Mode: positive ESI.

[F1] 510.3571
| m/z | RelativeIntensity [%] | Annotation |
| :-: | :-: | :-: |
| 104.107 | 8 | C5H14NO+ |
| 124.999 | 9 | C2H6O4P+ |
| 154.987 | 4 |  |
| 184.074 | 100 | C5H15NO4P+ |
| 185.076 | 12 |  |
| 187.022 | 4 |  |
| 187.932 | 4 |  |
| 213.955 | 4 |  |
| 272.961 | 4 |  |
| 327.275 | 4 |  |
| 366.317 | 4 |  |
| 369.080 | 4 |  |
| 403.071 | 5 |  |
| 471.992 | 4 |  |
| 475.213 | 7 |  |
| 492.231 | 4 |  |
| 508.827 | 4 |  |
| 510.356 | 24 | precursor |
Result: Level 3: LPC 17:0 | C25H52NO7P | [M+H]+. Retention 285 s.

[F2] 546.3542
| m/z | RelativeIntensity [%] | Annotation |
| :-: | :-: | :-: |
| 86.097 | 12 | C5H12N+ |
| 98.983 | 8 | H4O4P+ |
| 104.105 | 42 |  |
| 129.053 | 6 |  |
| 184.072 | 63 | C9H12O4+• |
| 185.076 | 8 |  |
| 207.992 | 7 | C9H5O4P+• |
| 339.285 | 8 |  |
| 363.284 | 10 |  |
| 432.224 | 6 |  |
| 459.245 | 10 |  |
| 482.744 | 6 |  |
| 485.269 | 31 |  |
| 486.273 | 8 |  |
| 531.102 | 8 |  |
| 543.298 | 11 |  |
| 544.337 | 52 |  |
| 546.356 | 100 | precursor |
Result: Fragments are those of a lysophosphatidylcholine. Mass fits LPC 20:3, C28H52NO7P, as [M+H]+. Retention 278 s.

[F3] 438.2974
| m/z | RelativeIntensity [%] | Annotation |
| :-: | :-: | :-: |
| 142.024 | 1 |  |
| 155.008 | 5 |  |
| 198.052 | 2 | C5H13NO5P+ |
| 266.283 | 50 | C18H36N+ (C3H9O6P lost) |
| 267.286 | 8 |  |
| 268.289 | 2 |  |
| 284.294 | 13 | C18H38NO+ (C3H7O5P lost) |
| 285.295 | 4 |  |
| 364.257 | 4 |  |
| 365.263 | 2 |  |
| 395.251 | 3 |  |
| 420.288 | 5 | C21H43NO5P+ (H2O lost) |
| 438.297 | 100 | precursor |
Result: Ion C21H45NO6P+, likely [M+H]+ of C21H44NO6P; structure open. Class: Glycerophospholipids. Retention 278 s.

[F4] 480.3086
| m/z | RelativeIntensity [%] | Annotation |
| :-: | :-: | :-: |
| 339.289 | 100 | C21H39O3+ (C2H8NO4P lost) |
| 340.291 | 17 |  |
| 480.308 | 12 | precursor |
Result: [M+H]+ of LPE 18:1, C23H46NO7P (rule-based lipid annotation). The chain is known only by its carbons and double bonds. Retention 269 s.

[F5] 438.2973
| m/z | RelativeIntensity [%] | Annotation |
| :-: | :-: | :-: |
| 98.984 | 2 | H4O4P+ |
| 142.027 | 2 | C2H9NO4P+ |
| 155.009 | 6 | C3H8O5P+ |
| 198.055 | 1 |  |
| 266.245 | 2 |  |
| 266.283 | 54 | C18H36N+ (C3H9O6P lost) |
| 267.286 | 8 |  |
| 284.294 | 16 | C18H38NO+ (C3H7O5P lost) |
| 285.298 | 4 |  |
| 364.263 | 8 | C18H39NO4P+ (C3H6O2 lost) |
| 395.248 | 2 |  |
| 420.287 | 5 | C21H43NO5P+ (H2O lost) |
| 421.289 | 2 |  |
| 423.489 | 1 |  |
| 438.297 | 100 | precursor |
Result: Tentative: LPE O-16:1 (C21H44NO6P, [M+H]+). Retention 280 s.

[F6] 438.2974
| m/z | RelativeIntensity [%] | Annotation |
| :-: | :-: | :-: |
| 142.025 | 2 | C2H9NO4P+ |
| 155.010 | 7 | C3H8O5P+ |
| 159.117 | 1 |  |
| 198.055 | 3 |  |
| 266.284 | 53 | C18H36N+ (C3H9O6P lost) |
| 267.287 | 8 |  |
| 284.296 | 13 | C18H38NO+ (C3H7O5P lost) |
| 285.307 | 3 |  |
| 299.295 | 1 |  |
| 364.262 | 4 | C18H39NO4P+ (C3H6O2 lost) |
| 365.278 | 1 |  |
| 395.258 | 3 |  |
| 396.254 | 2 |  |
| 397.271 | 3 |  |
| 420.288 | 5 | C21H43NO5P+ (H2O lost) |
| 421.298 | 1 |  |
| 422.303 | 3 |  |
| 438.297 | 100 | precursor |
Result: C21H44NO6P, [M+H]+: LPE O-16:1 or an isomer (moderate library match). Retention 277 s.

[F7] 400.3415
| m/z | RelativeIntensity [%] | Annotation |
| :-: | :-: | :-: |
| 79.023 | 2 |  |
| 85.029 | 20 | C4H5O2+ |
| 123.112 | 2 |  |
| 137.045 | 2 |  |
| 144.105 | 3 |  |
| 145.106 | 2 |  |
| 171.115 | 2 |  |
| 179.995 | 2 |  |
| 188.965 | 2 |  |
| 227.969 | 2 |  |
| 321.212 | 2 |  |
| 341.268 | 4 | C20H37O4+ (C3H9N lost) |
| 344.657 | 2 |  |
| 352.115 | 2 |  |
| 356.664 | 2 |  |
| 359.670 | 2 |  |
| 371.229 | 2 |  |
| 400.342 | 100 | precursor |
Result: The ion is C23H46NO4+. Retention 294 s.

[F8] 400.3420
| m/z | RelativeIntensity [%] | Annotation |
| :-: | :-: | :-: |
| 85.028 | 24 | C4H5O2+ |
| 86.031 | 3 |  |
| 101.101 | 2 |  |
| 121.102 | 2 | C9H13+ |
| 124.995 | 2 |  |
| 140.077 | 2 |  |
| 144.103 | 4 |  |
| 149.136 | 2 |  |
| 194.008 | 3 |  |
| 228.980 | 3 |  |
| 267.283 | 2 |  |
| 299.161 | 12 |  |
| 319.113 | 2 |  |
| 341.271 | 6 |  |
| 353.004 | 3 |  |
| 379.756 | 2 |  |
| 394.353 | 2 |  |
| 400.342 | 100 | precursor |
Result: acylcarnitine; CAR 16:0; C23H45NO4; [M+H]+. Retention 291 s.

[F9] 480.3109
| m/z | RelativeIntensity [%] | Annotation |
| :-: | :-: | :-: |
| 86.097 | 10 | C5H12N+ |
| 104.107 | 100 | C5H14NO+ |
| 105.110 | 7 |  |
| 121.104 | 8 |  |
| 124.999 | 35 | C2H6O4P+ |
| 181.025 | 23 | C5H10O5P+ |
| 184.071 | 76 |  |
| 240.098 | 11 | C8H19NO5P+ |
| 241.030 | 5 |  |
| 241.095 | 6 |  |
| 308.272 | 5 |  |
| 308.294 | 9 | C20H38NO+ (C3H9O6P lost) |
| 339.290 | 96 | C21H39O3+ (C2H8NO4P lost) |
| 340.290 | 19 |  |
| 341.269 | 10 | C20H37O4+ (C3H10NO3P lost) |
| 419.281 | 5 |  |
| 462.296 | 23 | C23H45NO6P+ (H2O lost) |
| 463.302 | 7 |  |
Result: The ion is C23H47NO7P+. Retention 282 s.

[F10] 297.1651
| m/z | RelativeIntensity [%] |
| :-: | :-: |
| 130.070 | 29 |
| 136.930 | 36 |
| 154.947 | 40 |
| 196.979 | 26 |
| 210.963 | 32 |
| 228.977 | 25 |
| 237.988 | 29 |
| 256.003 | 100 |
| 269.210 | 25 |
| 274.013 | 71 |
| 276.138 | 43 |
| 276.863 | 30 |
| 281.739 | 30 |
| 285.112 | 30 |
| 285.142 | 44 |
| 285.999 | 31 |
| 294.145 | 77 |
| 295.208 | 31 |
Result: Not annotated. Retention 276 s.

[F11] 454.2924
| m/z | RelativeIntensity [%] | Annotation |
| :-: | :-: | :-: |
| 85.101 | 2 |  |
| 216.058 | 3 |  |
| 239.239 | 3 |  |
| 282.277 | 11 | C18H36NO+ (C3H9O6P lost) |
| 283.280 | 3 |  |
| 313.193 | 2 |  |
| 313.272 | 100 | C19H37O3+ (C2H8NO4P lost) |
| 314.274 | 11 |  |
| 393.235 | 4 |  |
| 436.284 | 16 | C21H43NO6P+ (H2O lost) |
| 437.292 | 3 |  |
| 454.292 | 61 | precursor |
Result: [M+H]+ of LPE 16:0, C21H44NO7P (rule-based lipid annotation). Retention 265 s.

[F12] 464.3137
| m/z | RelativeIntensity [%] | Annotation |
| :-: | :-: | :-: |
| 93.069 | 1 |  |
| 97.101 | 1 |  |
| 109.104 | 1 |  |
| 142.025 | 2 |  |
| 155.011 | 1 | C3H8O5P+ |
| 173.017 | 4 |  |
| 198.055 | 1 |  |
| 292.300 | 24 | C20H38N+ (C3H9O6P lost) |
| 293.304 | 6 |  |
| 310.311 | 9 | C20H40NO+ (C3H7O5P lost) |
| 311.314 | 2 |  |
| 327.290 | 1 |  |
| 390.277 | 2 | C20H41NO4P+ (C3H6O2 lost) |
| 391.279 | 1 |  |
| 421.274 | 2 |  |
| 423.287 | 1 |  |
| 446.309 | 4 |  |
| 464.313 | 100 | precursor |
Result: C23H46NO6P, [M+H]+: LPE O-18:2 or an isomer (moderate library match). Retention 292 s.

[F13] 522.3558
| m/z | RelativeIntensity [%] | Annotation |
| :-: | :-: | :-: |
| 104.106 | 6 | C5H14NO+ |
| 124.998 | 4 |  |
| 184.073 | 100 | C5H15NO4P+ |
| 185.077 | 7 |  |
| 339.288 | 8 | C21H39O3+ (C5H14NO4P lost) |
| 504.345 | 2 |  |
| 519.319 | 5 |  |
| 520.331 | 2 |  |
| 522.355 | 77 | precursor |
Result: Lipid: LPC 18:1 (C26H52NO7P, [M+H]+). The chain is known only by its carbons and double bonds. Retention 272 s.

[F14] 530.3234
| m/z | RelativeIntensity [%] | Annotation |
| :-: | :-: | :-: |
| 104.107 | 11 | C5H14NO+ |
| 121.099 | 5 |  |
| 133.098 | 5 |  |
| 184.073 | 9 | C5H15NO4P+ |
| 188.925 | 4 |  |
| 226.949 | 5 |  |
| 341.290 | 6 |  |
| 358.298 | 6 |  |
| 387.285 | 5 |  |
| 389.305 | 100 | C25H41O3+ (C2H8NO4P lost) |
| 390.308 | 21 |  |
| 478.323 | 6 |  |
| 496.057 | 5 |  |
| 496.339 | 10 |  |
| 512.294 | 6 |  |
| 528.319 | 30 |  |
| 528.815 | 12 |  |
| 530.323 | 23 | precursor |
Result: The ion is C27H49NO7P+. Retention 280 s.

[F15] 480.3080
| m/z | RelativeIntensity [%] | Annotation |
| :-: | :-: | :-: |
| 216.062 | 3 | C5H15NO6P+ |
| 308.294 | 7 | C20H38NO+ (C3H9O6P lost) |
| 309.292 | 2 |  |
| 339.288 | 77 | C21H39O3+ (C2H8NO4P lost) |
| 340.293 | 20 |  |
| 341.292 | 2 |  |
| 419.255 | 4 | C21H40O6P+ (C2H7NO lost) |
| 462.297 | 19 | C23H45NO6P+ (H2O lost) |
| 463.299 | 3 |  |
| 480.307 | 100 | precursor |
Result: Lipid: LPE 18:1 (C23H46NO7P, [M+H]+). The chain is known only by its carbons and double bonds. Retention 278 s.

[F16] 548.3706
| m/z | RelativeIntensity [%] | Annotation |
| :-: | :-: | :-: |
| 104.107 | 20 | C5H14NO+ |
| 124.999 | 3 | C2H6O4P+ |
| 155.014 | 3 |  |
| 184.073 | 54 | C5H15NO4P+ |
| 185.074 | 4 |  |
| 216.975 | 3 |  |
| 243.095 | 2 |  |
| 258.110 | 4 | C8H21NO6P+ |
| 308.100 | 2 |  |
| 318.854 | 2 |  |
| 365.292 | 3 |  |
| 365.311 | 2 |  |
| 490.225 | 3 |  |
| 526.999 | 5 |  |
| 530.361 | 2 | C28H53NO6P+ (H2O lost) |
| 536.149 | 2 |  |
| 546.295 | 2 |  |
| 548.370 | 100 | precursor |
Result: Fragments are those of a lysophosphatidylcholine. Mass fits LPC 20:2, C28H54NO7P, as [M+H]+. Retention 299 s.

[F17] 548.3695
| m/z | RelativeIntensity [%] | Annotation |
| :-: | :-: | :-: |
| 104.106 | 14 | C5H14NO+ |
| 184.073 | 75 | C5H15NO4P+ |
| 185.076 | 7 |  |
| 201.129 | 3 |  |
| 245.073 | 3 |  |
| 258.120 | 3 |  |
| 334.058 | 3 |  |
| 352.307 | 3 |  |
| 365.309 | 4 |  |
| 404.266 | 3 |  |
| 437.206 | 3 |  |
| 437.802 | 3 |  |
| 486.789 | 3 |  |
| 492.576 | 3 |  |
| 530.380 | 6 |  |
| 540.472 | 3 |  |
| 546.350 | 5 |  |
| 548.371 | 100 | precursor |
Result: Level 3: LPC 20:2 | C28H54NO7P | [M+H]+. Double-bond position and branching are not determined. Retention 300 s.

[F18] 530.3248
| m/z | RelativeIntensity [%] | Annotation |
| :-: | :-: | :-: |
| 91.060 | 4 |  |
| 119.088 | 3 |  |
| 140.000 | 5 |  |
| 358.311 | 6 | C24H40NO+ (C3H9O6P lost) |
| 369.746 | 4 |  |
| 389.305 | 56 | C25H41O3+ (C2H8NO4P lost) |
| 390.305 | 22 |  |
| 415.652 | 5 |  |
| 461.150 | 4 |  |
| 466.002 | 4 |  |
| 469.191 | 4 |  |
| 480.367 | 4 |  |
| 483.763 | 4 |  |
| 486.524 | 4 |  |
| 512.310 | 14 | C27H47NO6P+ (H2O lost) |
| 513.319 | 4 |  |
| 528.306 | 9 |  |
| 530.323 | 100 | precursor |
Result: Level 3: LPE 22:4 | C27H48NO7P | [M+H]+. Retention 286 s.

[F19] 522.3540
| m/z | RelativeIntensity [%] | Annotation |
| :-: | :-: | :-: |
| 88.038 | 7 | C3H6NO2+ |
| 104.108 | 12 |  |
| 106.049 | 11 | C3H8NO3+ |
| 166.066 | 7 | C12H8N+ |
| 184.073 | 100 | C5H15NO4P+ |
| 185.077 | 9 |  |
| 245.987 | 6 |  |
| 282.900 | 7 |  |
| 339.289 | 38 | C21H39O3+ (C5H14NO4P lost) |
| 340.288 | 14 |  |
| 409.176 | 6 |  |
| 438.107 | 6 |  |
| 480.218 | 6 |  |
| 504.336 | 7 |  |
| 506.291 | 13 |  |
| 507.284 | 8 |  |
| 507.480 | 7 |  |
| 522.355 | 88 | precursor |
Result: Fragments are those of a lysophosphatidylcholine. Mass fits LPC 18:1, C26H52NO7P, as [M+H]+. Retention 298 s.

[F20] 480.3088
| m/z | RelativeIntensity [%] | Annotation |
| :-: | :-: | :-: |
| 83.086 | 2 |  |
| 97.101 | 3 |  |
| 135.116 | 3 |  |
| 339.289 | 100 | C21H39O3+ (C2H8NO4P lost) |
| 340.292 | 21 |  |
| 341.298 | 4 |  |
| 480.309 | 15 | precursor |
Result: lysophosphatidylethanolamine; LPE 18:1; C23H46NO7P; [M+H]+. Retention 268 s.

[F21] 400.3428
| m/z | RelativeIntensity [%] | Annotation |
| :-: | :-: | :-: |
| 85.029 | 22 | C4H5O2+ |
| 144.101 | 4 | C7H14NO2+ |
| 149.133 | 2 | C11H17+ |
| 162.022 | 2 |  |
| 163.078 | 2 |  |
| 166.947 | 2 |  |
| 184.076 | 2 |  |
| 188.063 | 2 |  |
| 191.137 | 2 |  |
| 199.075 | 2 |  |
| 248.874 | 2 |  |
| 299.156 | 3 |  |
| 339.921 | 2 |  |
| 340.087 | 2 |  |
| 341.270 | 3 | C20H37O4+ (C3H9N lost) |
| 378.829 | 2 |  |
| 380.365 | 2 |  |
| 400.342 | 100 | precursor |
Result: acylcarnitine; CAR 16:0; C23H45NO4; [M+H]+. Retention 292 s.

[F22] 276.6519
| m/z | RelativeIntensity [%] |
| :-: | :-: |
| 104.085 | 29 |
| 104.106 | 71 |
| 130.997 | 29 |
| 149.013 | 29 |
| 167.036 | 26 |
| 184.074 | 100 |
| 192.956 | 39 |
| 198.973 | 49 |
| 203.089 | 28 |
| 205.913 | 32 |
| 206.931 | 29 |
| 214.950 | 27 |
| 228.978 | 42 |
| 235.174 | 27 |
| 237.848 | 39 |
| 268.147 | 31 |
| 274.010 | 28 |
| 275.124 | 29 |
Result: Not annotated. Retention 266 s.

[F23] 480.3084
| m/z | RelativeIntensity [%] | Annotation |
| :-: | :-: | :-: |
| 216.064 | 4 |  |
| 308.292 | 10 | C20H38NO+ (C3H9O6P lost) |
| 339.230 | 2 |  |
| 339.289 | 100 | C21H39O3+ (C2H8NO4P lost) |
| 340.292 | 17 |  |
| 419.256 | 4 |  |
| 462.297 | 22 | C23H45NO6P+ (H2O lost) |
| 463.297 | 3 |  |
| 480.308 | 98 | precursor |
Result: LPE 18:1, C23H46NO7P, [M+H]+; lysophosphatidylethanolamine by its class-specific fragments. Retention 275 s.

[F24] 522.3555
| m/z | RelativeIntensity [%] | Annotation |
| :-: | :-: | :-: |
| 104.106 | 3 |  |
| 125.000 | 4 |  |
| 184.073 | 100 | C5H15NO4P+ |
| 185.074 | 7 |  |
| 339.291 | 12 | C21H39O3+ (C5H14NO4P lost) |
| 460.248 | 3 |  |
| 504.349 | 3 |  |
| 519.318 | 12 |  |
| 520.326 | 3 |  |
| 522.356 | 83 | precursor |
Result: LPC 18:1, C26H52NO7P, [M+H]+; lysophosphatidylcholine by its class-specific fragments. Retention 273 s.

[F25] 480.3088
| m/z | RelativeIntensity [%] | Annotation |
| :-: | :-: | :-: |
| 83.086 | 2 |  |
| 97.101 | 4 | C7H13+ |
| 109.103 | 2 |  |
| 135.116 | 2 |  |
| 265.253 | 2 |  |
| 308.298 | 4 |  |
| 339.289 | 100 | C21H39O3+ (C2H8NO4P lost) |
| 340.294 | 15 |  |
| 341.296 | 5 |  |
| 480.309 | 14 | precursor |
Result: Lipid: LPE 18:1 (C23H46NO7P, [M+H]+). The chain is known only by its carbons and double bonds. Retention 267 s.

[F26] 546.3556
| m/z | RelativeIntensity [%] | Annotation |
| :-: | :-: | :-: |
| 86.096 | 4 | C5H12N+ |
| 95.089 | 3 |  |
| 104.107 | 30 | C5H14NO+ |
| 105.111 | 3 |  |
| 124.998 | 6 |  |
| 146.984 | 5 | C4H4O4P+ |
| 184.072 | 100 | C5H15NO4P+ |
| 185.076 | 5 |  |
| 207.997 | 4 |  |
| 258.109 | 3 |  |
| 339.287 | 3 |  |
| 358.113 | 3 |  |
| 363.291 | 8 | C23H39O3+ (C5H14NO4P lost) |
| 507.299 | 4 |  |
| 528.351 | 4 |  |
| 529.346 | 3 |  |
| 544.350 | 8 |  |
| 546.356 | 99 | precursor |
Result: Ion C28H53NO7P+, likely [M+H]+ of C28H52NO7P; structure open. Retention 270 s.

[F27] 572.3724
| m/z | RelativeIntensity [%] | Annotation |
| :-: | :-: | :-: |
| 104.106 | 21 | C5H14NO+ |
| 105.115 | 4 |  |
| 136.970 | 5 |  |
| 179.058 | 6 |  |
| 184.073 | 63 | C5H15NO4P+ |
| 185.081 | 9 | C9H13O4+ |
| 186.079 | 7 |  |
| 306.112 | 6 |  |
| 313.274 | 19 | C19H37O3+ |
| 315.266 | 5 | C22H35O+ |
| 317.073 | 5 |  |
| 389.307 | 20 |  |
| 390.309 | 5 |  |
| 405.989 | 5 |  |
| 462.765 | 5 |  |
| 475.114 | 5 |  |
| 556.304 | 4 |  |
| 572.371 | 100 | precursor |
Result: LPC 22:4, C30H54NO7P, [M+H]+; lysophosphatidylcholine by its class-specific fragments. Retention 291 s.

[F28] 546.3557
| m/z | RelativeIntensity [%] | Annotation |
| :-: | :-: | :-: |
| 86.096 | 5 | C5H12N+ |
| 98.986 | 2 |  |
| 104.107 | 23 | C5H14NO+ |
| 124.999 | 8 | C2H6O4P+ |
| 184.036 | 3 |  |
| 184.072 | 87 | C5H15NO4P+ |
| 185.076 | 6 |  |
| 363.287 | 2 |  |
| 399.271 | 5 |  |
| 528.340 | 4 |  |
| 544.343 | 3 |  |
| 546.355 | 100 | precursor |
Result: [M+H]+ of LPC 20:3, C28H52NO7P (rule-based lipid annotation). Retention 269 s.

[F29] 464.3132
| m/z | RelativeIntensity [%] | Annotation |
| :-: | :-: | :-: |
| 95.084 | 1 |  |
| 98.981 | 1 |  |
| 142.025 | 1 |  |
| 155.009 | 3 |  |
| 171.006 | 1 |  |
| 173.020 | 1 | C3H10O6P+ |
| 198.052 | 2 | C5H13NO5P+ |
| 292.299 | 25 | C20H38N+ (C3H9O6P lost) |
| 293.303 | 4 |  |
| 310.310 | 7 | C20H40NO+ (C3H7O5P lost) |
| 311.316 | 2 |  |
| 327.280 | 1 |  |
| 390.281 | 2 |  |
| 391.281 | 1 |  |
| 421.264 | 1 |  |
| 446.303 | 5 | C23H45NO5P+ (H2O lost) |
| 447.310 | 1 |  |
| 464.313 | 100 | precursor |
Result: Tentative: LPE O-18:2 (C23H46NO6P, [M+H]+). Retention 294 s.

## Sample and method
Species: Mus musculus
MS platform: maXis
Project: CalTech murine model autism study
Tags: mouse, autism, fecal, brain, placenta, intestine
